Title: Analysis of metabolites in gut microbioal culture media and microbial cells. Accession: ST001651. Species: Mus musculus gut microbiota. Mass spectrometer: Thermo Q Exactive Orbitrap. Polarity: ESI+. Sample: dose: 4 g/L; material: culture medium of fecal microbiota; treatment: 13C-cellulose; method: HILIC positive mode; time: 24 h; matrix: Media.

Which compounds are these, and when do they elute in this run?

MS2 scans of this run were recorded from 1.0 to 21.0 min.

{"title": "F1", "pepmass": 502.2643, "charge_state": "1+", "ce": 30, "mz": [72.081, 84.081, 116.071, 120.081, 129.102, 222.123, 231.149, 240.134, 263.139, 304.165, 359.207, 369.191, 387.202, 388.205], "rel": [36, 27, 100, 57, 58, 49, 22, 71, 47, 16, 28, 56, 79, 20], "ion": ["C4H10N+", "C5H10N+", "C5H10NO2+", "C8H10N+", "C6H13N2O+", "C11H16N3O2+", "C14H19N2O+", "C11H18N3O3+", "C14H19N2O3+", "C16H22N3O3+", "C19H27N4O3+", "C20H25N4O3+", "C20H27N4O4+", ""]}
-> Likely formula C25H35N5O6 ([M+H]+, ion C25H36N5O6+). Confidence 0.93. Retention time: 5.3 min.
Structure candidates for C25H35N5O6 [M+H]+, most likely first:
- NCCCCC(NC(=O)C1CCC(=O)N1)C(=O)NC(Cc1ccccc1)C(=O)N1CCCC1C(=O)O (in silico): 20%
- none of these: 80%

{"title": "F2", "pepmass": 121.0648, "charge_state": "1+", "ce": 30, "mz": [91.055, 93.070, 103.054, 104.058], "rel": [6, 36, 100, 10], "ion": ["C7H7+ loss of CH2O", "C7H9+ loss of CO", "C8H7+ loss of H2O", ""]}
-> Ion formula C8H9O+; adduct and structure open. Confidence 1.00. Retention time: 5.0 min.

{"title": "F3", "pepmass": 207.1124, "charge_state": "1+", "ce": 30, "mz": [60.045, 120.081, 121.084, 131.049, 149.060, 161.038, 162.091, 166.086, 167.089], "rel": [2, 100, 9, 3, 4, 2, 2, 27, 3], "ion": ["", "C8H10N+ loss of C3H5NO2", "", "C9H7O+ loss of C2H8N2O", "C9H9O2+ loss of C2H6N2", "", "C10H12NO+ loss of CH3NO", "C9H12NO2+ loss of C2H3N", ""]}
-> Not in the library, but it fragments like Glycyl-L-phenylalanine (NCC(=O)NC(Cc1ccccc1)C(=O)O) offset by -15.9949 = -O. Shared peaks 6, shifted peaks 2. That gives C11H14N2O2 ([M+H]+). Suggests one oxygen fewer (a deoxy form). The scaffold is a hypothesis. Retention time: 4.9 min.

{"title": "F4", "pepmass": 245.1128, "charge_state": "1+", "ce": 30, "mz": [70.066, 72.081, 86.097, 88.022, 109.002, 133.061, 147.113, 167.081, 181.097, 197.128, 209.092, 227.102, 243.134, 245.112], "rel": [20, 21, 100, 13, 31, 32, 16, 32, 12, 13, 18, 19, 19, 21], "ion": ["C4H8N+", "C4H10N+", "C5H12N+", "", "", "C4H9N2O3+", "C6H15N2O2+ loss of C4H2O3", "C8H11N2O2+ loss of C2H6O3", "C9H13N2O2+ loss of CH2O2 + H2O", "", "C10H13N2O3+ loss of 2 H2O", "C10H15N2O4+ loss of H2O", "", "precursor"]}
-> Tentative composition C10H17N2O5+. This ion alone may not settle the call. Confidence 0.70. Retention time: 4.9 min.

{"title": "F5", "pepmass": 186.0869, "charge_state": "1+", "ce": 30, "mz": [70.066, 99.056, 115.087, 116.071, 127.050, 141.102, 168.081, 169.061, 170.064, 184.042, 186.087], "rel": [5, 17, 2, 4, 29, 2, 3, 100, 8, 2, 2], "ion": ["C4H8N+", "C4H7N2O+ loss of C3H5NO2", "", "C5H10NO2+ loss of C2H2N2O", "C5H7N2O2+ loss of C2H5NO", "", "", "C7H9N2O3+ loss of NH3", "", "", "precursor"]}
-> Ion formula C7H12N3O3+; adduct and structure open. Confidence 1.00. Retention time: 4.8 min.
Structure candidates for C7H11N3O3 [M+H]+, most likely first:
- 2-(5-methyl-3,6-dioxopiperazin-2-yl)acetamide, CC1NC(=O)C(CC(N)=O)NC1=O: 13%
- none of these: 87%

{"title": "F6", "pepmass": 247.1071, "charge_state": "1+", "ce": 30, "mz": [86.097, 109.002, 156.081, 157.084, 158.117, 170.060, 174.091, 184.075, 188.070, 201.123, 202.086, 229.097, 230.081, 247.107], "rel": [25, 21, 100, 14, 11, 12, 25, 10, 21, 10, 10, 9, 32, 9], "ion": ["", "", "C11H10N+ loss of C2H5NO3", "", "", "C11H8NO+ loss of C2H7NO2", "C11H12NO+ loss of C2H3NO2", "C12H10NO+ loss of CH5NO2", "C11H10NO2+ loss of C2H5NO", "", "C12H12NO2+ loss of CH3NO", "C13H13N2O2+ loss of H2O", "C13H12NO3+ loss of NH3", "precursor"]}
-> Likely formula C13H14N2O3 ([M+H]+, ion C13H15N2O3+). Confidence 0.92. Retention time: 5.3 min.
Structure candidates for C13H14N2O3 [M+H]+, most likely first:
- O=C(O)C1Cc2c([nH]c3ccccc23)C(CO)N1: 43%
- 2-amino-5-(1H-indol-3-yl)-4-oxopentanoic acid, NC(CC(=O)Cc1c[nH]c2ccccc12)C(=O)O: 4%
- none of these: 53%

{"title": "F7", "pepmass": 173.1282, "charge_state": "1+", "ce": 30, "mz": [72.081, 86.061, 86.097, 114.055, 127.123, 128.071, 128.107, 132.065, 132.102, 156.065, 171.076, 171.113, 171.149, 173.128], "rel": [7, 6, 100, 14, 10, 13, 20, 7, 34, 11, 24, 9, 7, 35], "ion": ["C4H10N+", "C4H8NO+ loss of C4H9NO", "C5H12N+ loss of C3H5NO2", "C5H8NO2+ loss of C3H9N", "C7H15N2+ loss of CH2O2", "C6H10NO2+ loss of C2H7N", "C7H14NO+ loss of CH3NO", "", "C6H14NO2+ loss of C2H3N", "", "", "", "", "precursor"]}
-> Ion formula C8H17N2O2+; adduct and structure open. Likely class: Carboxylic acids and derivatives. Confidence 1.00. Retention time: 4.5 min.

{"title": "F8", "pepmass": 110.0714, "charge_state": "1+", "ce": 30, "mz": [55.055, 63.944, 67.055, 69.045, 70.066, 80.058, 81.045, 81.070, 82.053, 82.066, 83.050, 83.061, 93.045, 110.071], "rel": [12, 3, 4, 4, 10, 4, 8, 5, 20, 7, 11, 65, 21, 100], "ion": ["C4H7+ loss of CHN3", "", "", "C3H5N2+ loss of C2H3N", "C4H8N+ loss of CN2", "", "C4H5N2+ loss of CH3N", "", "", "", "", "C4H7N2+ loss of HCN", "C5H5N2+ loss of NH3", "precursor"]}
-> Ion formula C5H8N3+; adduct and structure open. May be an in-source fragment. Confidence 0.99. Retention time: 4.4 min.

{"title": "F9", "pepmass": 441.2334, "charge_state": "1+", "ce": 30, "mz": [70.066, 72.081, 86.097, 89.108, 115.087, 116.071, 120.081, 132.102, 146.027, 166.086, 201.123, 213.123, 214.126, 247.074], "rel": [38, 11, 8, 6, 5, 19, 17, 5, 48, 18, 8, 100, 11, 8], "ion": ["C4H8N+", "C4H10N+", "C5H12N+", "C4H13N2+", "C5H11N2O+", "C5H10NO2+", "C8H10N+", "C6H14NO2+", "", "C9H12NO2+", "C9H17N2O3+", "C10H17N2O3+", "", ""]}
-> Likely formula C20H32N4O7 ([M+H]+, ion C20H33N4O7+). Confidence 0.95. Retention time: 4.7 min.

{"title": "F10", "pepmass": 195.0874, "charge_state": "1+", "ce": 30, "mz": [82.053, 87.044, 110.060, 110.071, 120.081, 122.071, 147.091, 150.066, 166.061, 167.093, 168.096, 178.061, 179.064, 195.087], "rel": [3, 2, 2, 11, 1, 18, 2, 15, 5, 42, 4, 10, 1, 100], "ion": ["", "", "", "C5H8N3+ loss of C3H3NO2", "", "C6H8N3+ loss of C2H3NO2", "", "C7H8N3O+ loss of CH3NO", "C7H8N3O2+ loss of CH3N", "C7H11N4O+ loss of CO", "", "C8H8N3O2+ loss of NH3", "", "precursor"]}
-> Ion formula C8H11N4O2+; adduct and structure open. Likely class: Carboxylic acids and derivatives. May be an in-source fragment. Confidence 1.00. Retention time: 5.2 min.

{"title": "F11", "pepmass": 174.0759, "charge_state": "1+", "ce": 30, "mz": [72.081, 86.061, 86.097, 87.100, 114.055, 127.123, 128.071, 128.107, 129.102, 130.065, 130.086, 132.065, 132.102, 156.065], "rel": [10, 14, 100, 6, 37, 11, 22, 22, 6, 8, 7, 11, 33, 21], "ion": ["C4H10N+", "C4H8NO+ loss of C3H4O3", "C5H12N+ loss of C2O4", "", "C5H8NO2+ loss of C2H4O2", "", "C6H10NO2+ loss of CH2O2", "", "", "", "C6H12NO2+ loss of CO2", "C5H10NO3+ loss of C2H2O", "", "C7H10NO3+ loss of H2O"]}
-> Ion formula C7H12NO4+; adduct and structure open. Confidence 0.99. Retention time: 4.3 min.

{"title": "F12", "pepmass": 148.0756, "charge_state": "1+", "ce": 30, "mz": [79.055, 91.055, 93.070, 101.017, 103.054, 104.058, 105.070, 107.049, 121.065, 131.049], "rel": [32, 3, 8, 2, 100, 2, 3, 75, 6, 18], "ion": ["C6H7+ loss of C3H3NO", "", "C7H9+ loss of C2HNO", "", "C8H7+ loss of CH3NO", "", "", "C7H7O+ loss of C2H3N", "C8H9O+ loss of HCN", "C9H7O+ loss of NH3"]}
-> Ion formula C9H10NO+; adduct and structure open. Confidence 1.00. Retention time: 4.9 min.

{"title": "F13", "pepmass": 141.0656, "charge_state": "1+", "ce": 30, "mz": [81.045, 95.061, 123.055, 124.059, 139.072, 141.066], "rel": [14, 7, 100, 7, 6, 28], "ion": ["C4H5N2+ loss of C2H4O2", "C5H7N2+ loss of CH2O2", "C6H7N2O+ loss of H2O", "", "", "precursor"]}
-> Ion formula C6H9N2O2+; adduct and structure open. Likely class: Azoles. Confidence 1.00. Retention time: 4.5 min.

{"title": "F14", "pepmass": 191.0481, "charge_state": "1+", "ce": 30, "mz": [84.081, 88.040, 98.097, 100.022, 105.001, 116.071, 126.091, 128.098, 144.102, 145.105, 146.027, 147.030, 147.091, 191.048], "rel": [5, 5, 5, 9, 4, 7, 5, 11, 49, 5, 100, 6, 10, 7], "ion": ["C5H10N+", "C3H6NO2+", "", "C4H6NS+ loss of C2H5NO3", "C3H5O2S+ loss of C3H6N2O", "C5H10NO2+ loss of CHNOS", "", "", "", "", "C5H8NO2S+ loss of CH3NO", "", "", "precursor"]}
-> Likely formula C6H10N2O3S ([M+H]+, ion C6H11N2O3S+). Likely class: Carboxylic acids and derivatives. Confidence 0.90. Retention time: 5.4 min.

{"title": "F15", "pepmass": 305.1159, "charge_state": "1+", "ce": 30, "mz": [70.066, 84.081, 86.097, 100.022, 115.087, 123.079, 124.076, 132.102, 141.066, 146.027, 147.030, 180.102, 181.105, 303.134], "rel": [11, 5, 13, 8, 4, 11, 5, 12, 7, 100, 6, 51, 7, 4], "ion": ["C4H8N+", "C5H10N+", "C5H12N+", "C4H6NS+", "C5H11N2O+", "", "C7H10NO+", "C6H14NO2+", "C6H9N2O2+", "C5H8NO2S+", "", "C10H14NO2+", "", ""]}
-> Likely formula C12H20N2O5S ([M+H]+, ion C12H21N2O5S+). Likely class: Carboxylic acids and derivatives. Confidence 0.92. Retention time: 4.7 min.

{"title": "F16", "pepmass": 100.0396, "charge_state": "1+", "ce": 30, "mz": [55.019, 55.055, 56.050, 58.066, 59.061, 72.045, 72.081, 73.048, 81.045, 82.029, 82.066, 83.086, 98.060, 100.040], "rel": [10, 9, 11, 10, 3, 100, 3, 3, 3, 6, 6, 5, 4, 72], "ion": ["C3H3O+ loss of CH3NO", "", "C3H6N+ loss of CO2", "", "", "C3H6NO+ loss of CO", "", "", "", "C4H4NO+ loss of H2O", "", "", "", "precursor"]}
-> Likely formula C4H5NO2 ([M+H]+, ion C4H6NO2+). Confidence 0.96. Retention time: 4.5 min.
Structure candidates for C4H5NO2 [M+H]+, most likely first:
- Succinimide, O=C1CCC(=O)N1: 48%
- 5-iminooxolan-2-one, N=C1CCC(=O)O1: 12%
- none of these: 40%

{"title": "F17", "pepmass": 292.1284, "charge_state": "1+", "ce": 30, "mz": [84.045, 86.097, 107.049, 114.119, 132.102, 136.076, 137.079, 153.066, 160.124, 202.086, 247.107, 248.111, 275.102, 276.106], "rel": [16, 16, 64, 5, 17, 93, 8, 9, 16, 8, 100, 14, 37, 7], "ion": ["C4H6NO+", "C5H12N+", "C7H7O+", "", "C6H14NO2+", "C8H10NO+", "", "C7H9N2O2+", "C12H16+•", "C12H12NO2+ loss of C2H6N2O2", "C13H15N2O3+ loss of CH3NO", "", "C14H15N2O4+ loss of NH3", ""]}
-> Likely formula C14H17N3O4 ([M+H]+, ion C14H18N3O4+). Likely class: Carboxylic acids and derivatives. Confidence 0.79. Retention time: 4.5 min.

{"title": "F18", "pepmass": 218.1019, "charge_state": "1+", "ce": 30, "mz": [70.066, 72.081, 74.061, 90.055, 115.087, 116.071, 130.050, 142.996, 156.048, 172.042, 199.107, 202.053, 216.096, 218.102], "rel": [44, 52, 51, 20, 30, 100, 25, 15, 22, 44, 18, 18, 30, 27], "ion": ["C4H8N+", "C4H10N+", "C3H8NO+", "C3H8NO2+", "", "C5H10NO2+", "C5H8NO3+ loss of C4H8O2", "", "", "", "", "", "", "precursor"]}
-> Likely formula C9H15NO5 ([M+H]+, ion C9H16NO5+). Likely class: Carboxylic acids and derivatives. Confidence 0.98. Retention time: 4.6 min.

{"title": "F19", "pepmass": 159.1126, "charge_state": "1+", "ce": 30, "mz": [57.046, 72.081, 84.081, 86.097, 95.049, 98.060, 101.060, 112.076, 113.107, 114.037, 114.111, 116.071, 141.000, 159.113], "rel": [9, 19, 6, 11, 3, 9, 5, 3, 100, 5, 14, 12, 4, 75], "ion": ["C2H5N2+", "C4H10N+ loss of C3H5NO2", "C5H10N+ loss of C2H5NO2", "C5H12N+ loss of C2H3NO2", "", "C5H8NO+ loss of C2H7NO", "C5H9O2+ loss of C2H6N2", "", "C6H13N2+ loss of CH2O2", "", "", "C5H10NO2+ loss of C2H5N", "", "precursor"]}
-> Likely formula C7H14N2O2 ([M+H]+, ion C7H15N2O2+). Likely class: Carboxylic acids and derivatives. Confidence 0.91. Retention time: 5.3 min.
Structure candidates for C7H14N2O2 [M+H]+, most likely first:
- diazocane-3-carboxylic acid, O=C(O)C1CCCCCNN1: 10%
- none of these: 90%

{"title": "F20", "pepmass": 302.1493, "charge_state": "1+", "ce": 30, "mz": [70.066, 71.069, 110.071, 166.061, 180.102, 188.070, 205.097, 210.087, 228.113, 255.133, 257.095, 273.135, 300.118, 302.150], "rel": [100, 4, 9, 3, 7, 9, 8, 3, 3, 3, 4, 4, 11, 6], "ion": ["C4H8N+", "", "C5H8N3+", "", "C10H14NO2+", "C11H10NO2+", "C11H13N2O2+ loss of C5H7NO", "", "", "", "", "", "", "precursor"]}
-> Likely formula C16H19N3O3 ([M+H]+, ion C16H20N3O3+). Likely class: Carboxylic acids and derivatives. Confidence 0.97. Retention time: 4.2 min.
Structure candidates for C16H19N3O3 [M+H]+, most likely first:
- prolyltryptophan, O=C(O)C(Cc1c[nH]c2ccccc12)NC(=O)C1CCCN1: 50%
- none of these: 50%

{"title": "F21", "pepmass": 231.1123, "charge_state": "1+", "ce": 30, "mz": [74.024, 130.065, 146.060, 151.983, 158.096, 159.100, 168.081, 183.091, 184.108, 188.070, 213.087, 214.086, 229.097, 231.112], "rel": [21, 19, 8, 22, 100, 13, 15, 8, 10, 37, 10, 38, 15, 11], "ion": ["C2H4NO2+", "C9H8N+", "C9H8NO+ loss of C4H7NO", "", "C11H12N+ loss of C2H3NO2", "", "C12H10N+ loss of CH5NO2", "", "", "C11H10NO2+ loss of C2H5N", "", "C13H12NO2+ loss of NH3", "", "precursor"]}
-> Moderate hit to Tetrahydroharman-3-carboxylic acid, CC1NC(C(=O)O)Cc2c1[nH]c1ccccc21; C13H14N2O2 as [M+H]+. The formula is firmer than the structure. (Alkaloids and derivatives > Harmala alkaloids). Retention time: 4.8 min.

{"title": "F22", "pepmass": 200.1027, "charge_state": "1+", "ce": 30, "mz": [84.045, 110.060, 127.087, 154.086, 155.081, 155.118, 156.085, 157.043, 183.076, 184.080], "rel": [7, 2, 4, 3, 60, 3, 5, 2, 100, 11], "ion": ["C4H6NO+", "", "", "", "C7H11N2O2+ loss of CH3NO", "", "", "", "C8H11N2O3+ loss of NH3", ""]}
-> Ion formula C8H14N3O3+; adduct and structure open. Likely class: Carboxylic acids and derivatives. Confidence 0.99. Retention time: 4.3 min.
Structure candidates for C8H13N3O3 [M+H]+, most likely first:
- 3-[(2S,5S)-5-methyl-3,6-dioxopiperazin-2-yl]propanamide, CC1NC(=O)C(CCC(N)=O)NC1=O: 27%
- none of these: 73%

{"title": "F23", "pepmass": 130.0861, "charge_state": "1+", "ce": 30, "mz": [69.071, 84.081, 86.097, 103.054], "rel": [2, 4, 100, 21], "ion": ["", "", "C5H12N+ loss of CO2", ""]}
-> Ion formula C6H12NO2+; adduct and structure open. Confidence 1.00. Retention time: 4.6 min.

{"title": "F24", "pepmass": 115.0867, "charge_state": "1+", "ce": 30, "mz": [70.066, 71.069, 87.092, 97.076, 115.087], "rel": [100, 4, 2, 6, 34], "ion": ["C4H8N+ loss of CH3NO", "", "", "C5H9N2+ loss of H2O", "precursor"]}
-> Ion formula C5H11N2O+; adduct and structure open. Likely class: Carboxylic acids and derivatives. Confidence 1.00. Retention time: 4.9 min.
Structure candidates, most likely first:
- 3-aminopiperidin-2-one, NC1CCCNC1=O as [M+H]+: 29%
- Ornithine, NCCCC(N)C(=O)O as [M+H-H2O]+: 16%
- prolinamide, NC(=O)C1CCCN1 as [M+H]+: 4%
- none of these: 51%

{"title": "F25", "pepmass": 259.1282, "charge_state": "1+", "ce": 30, "mz": [70.066, 84.081, 98.097, 115.087, 132.011, 163.086, 181.097, 195.113, 205.097, 212.139, 213.123, 223.107, 241.118, 259.128], "rel": [16, 58, 13, 13, 15, 9, 8, 11, 27, 9, 63, 19, 33, 100], "ion": ["C4H8N+", "C5H10N+", "C6H12N+", "C5H11N2O+", "", "C9H11N2O+ loss of C2H8O4", "C9H13N2O2+ loss of C2H6O3", "C10H15N2O2+ loss of CH2O2 + H2O", "C11H13N2O2+ loss of 3 H2O", "", "C10H17N2O3+ loss of CH2O2", "C11H15N2O3+ loss of 2 H2O", "C11H17N2O4+ loss of H2O", "precursor"]}
-> Likely formula C11H18N2O5 ([M+H]+, ion C11H19N2O5+). Likely class: Carboxylic acids and derivatives. Confidence 0.87. Retention time: 5.0 min.

{"title": "F26", "pepmass": 152.0704, "charge_state": "1+", "ce": 30, "mz": [69.034, 74.024, 78.968, 87.045, 103.055, 104.058, 107.049, 108.053, 125.071, 133.032, 134.060, 135.044, 135.063, 152.070], "rel": [12, 63, 13, 20, 8, 18, 25, 11, 38, 19, 100, 10, 9, 61], "ion": ["C4H5O+ loss of C4H5NO", "C2H4NO2+ loss of C6H6", "", "C4H7O2+ loss of C4H3N", "", "", "C7H7O+ loss of CH3NO", "", "", "", "C8H8NO+ loss of H2O", "C8H7O2+ loss of NH3", "", "precursor"]}
-> Ion formula C8H10NO2+; adduct and structure open. Confidence 0.98. Retention time: 5.3 min.

{"title": "F27", "pepmass": 159.0762, "charge_state": "1+", "ce": 30, "mz": [70.066, 72.081, 112.076, 113.071, 113.108, 114.055, 114.074, 115.087, 116.071, 140.070, 141.000, 141.066, 143.073, 159.076], "rel": [78, 16, 10, 98, 9, 21, 6, 64, 13, 15, 7, 8, 7, 100], "ion": ["C4H8N+ loss of C2H3NO3", "C4H10N+ loss of C2HNO3", "", "C5H9N2O+ loss of CH2O2", "", "C5H8NO2+ loss of CH3NO", "", "C5H11N2O+ loss of CO2", "C5H10NO2+ loss of HNCO", "", "", "C6H9N2O2+ loss of H2O", "", "precursor"]}
-> Likely formula C6H10N2O3 ([M+H]+, ion C6H11N2O3+). Confidence 0.72. Retention time: 4.4 min.

{"title": "F28", "pepmass": 156.0653, "charge_state": "1+", "ce": 30, "mz": [70.066, 84.045, 86.061, 110.060, 110.071, 110.939, 112.076, 114.055, 128.071, 129.074, 137.071, 138.055, 154.086, 156.065], "rel": [9, 18, 98, 25, 6, 7, 21, 60, 100, 6, 13, 20, 8, 68], "ion": ["C4H8N+ loss of C3H2O3", "C4H6NO+ loss of C3H4O2", "C4H8NO+ loss of C3H2O2", "C6H8NO+ loss of CH2O2", "", "", "C6H10NO+ loss of CO2", "C5H8NO2+ loss of C2H2O", "C6H10NO2+ loss of CO", "", "", "C7H8NO2+ loss of H2O", "", "precursor"]}
-> Ion formula C7H10NO3+; adduct and structure open. Confidence 1.00. Retention time: 4.2 min.
